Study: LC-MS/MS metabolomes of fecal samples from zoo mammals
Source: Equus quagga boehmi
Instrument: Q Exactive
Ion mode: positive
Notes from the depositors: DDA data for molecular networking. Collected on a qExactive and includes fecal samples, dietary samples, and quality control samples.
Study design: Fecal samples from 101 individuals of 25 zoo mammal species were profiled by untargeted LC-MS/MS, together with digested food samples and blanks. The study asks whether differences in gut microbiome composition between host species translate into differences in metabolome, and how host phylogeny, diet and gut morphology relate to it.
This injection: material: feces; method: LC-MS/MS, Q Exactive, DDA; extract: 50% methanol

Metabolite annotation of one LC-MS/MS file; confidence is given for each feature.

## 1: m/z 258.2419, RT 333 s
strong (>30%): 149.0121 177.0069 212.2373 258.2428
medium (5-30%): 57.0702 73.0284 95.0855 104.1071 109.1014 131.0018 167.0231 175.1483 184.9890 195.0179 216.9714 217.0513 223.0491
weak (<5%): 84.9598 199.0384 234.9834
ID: Ion C15H32NO2+, likely [M+H]+ of C15H31NO2; structure open. Class: Carboxylic acids and derivatives.
Possible structures for C15H31NO2 [M+H]+ (probability): 2-(dodecylamino)propanoic acid, CCCCCCCCCCCCNC(C)C(=O)O 16%; not listed 84%
Peak formulas, by exact mass: 57.0702: C4H9+; 73.0284: C3H5O2+; 95.0855: C7H11+; 104.1071: C5H14NO+; 109.1014: C8H13+; 212.2373: C14H30N+ (loss of CH2O2); 258.2428: C15H32NO2+ precursor

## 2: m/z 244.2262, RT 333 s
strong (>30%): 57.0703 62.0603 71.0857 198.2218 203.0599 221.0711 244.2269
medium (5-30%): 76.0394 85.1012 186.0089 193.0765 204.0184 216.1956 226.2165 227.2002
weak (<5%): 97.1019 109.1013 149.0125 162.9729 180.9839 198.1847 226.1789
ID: NAE 12:0, C14H29NO2, [M+H]+; N-acylethanolamine by its class-specific fragments. Branching and the place of the chain on the backbone are not determined.
Peak formulas, by exact mass: 57.0703: C4H9+; 62.0603: C2H8NO+; 71.0857: C5H11+; 76.0394: C2H6NO2+; 85.1012: C6H13+; 97.1019: C7H13+; 109.1013: C8H13+; 198.1847: C12H24NO+ (loss of C2H6O); 198.2218: C13H28N+ (loss of CH2O2); 216.1956: C12H26NO2+ (loss of C2H4); 226.2165: C14H28NO+ (loss of H2O); 227.2002: C14H27O2+ (loss of NH3); 244.2269: C14H30NO2+ precursor

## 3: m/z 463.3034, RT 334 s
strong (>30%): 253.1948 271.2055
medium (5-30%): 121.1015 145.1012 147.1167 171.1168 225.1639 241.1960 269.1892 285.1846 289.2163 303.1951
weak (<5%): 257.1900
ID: Ion formula C27H43O6+; adduct and structure open. Class: Steroids and steroid derivatives.
Peak formulas, by exact mass: 121.1015: C9H13+; 145.1012: C11H13+; 147.1167: C11H15+; 171.1168: C13H15+; 225.1639: C17H21+; 241.1960: C18H25+; 253.1948: C19H25+; 257.1900: C18H25O+; 269.1892: C19H25O+; 271.2055: C19H27O+; 285.1846: C19H25O2+; 289.2163: C19H29O2+; 303.1951: C19H27O3+
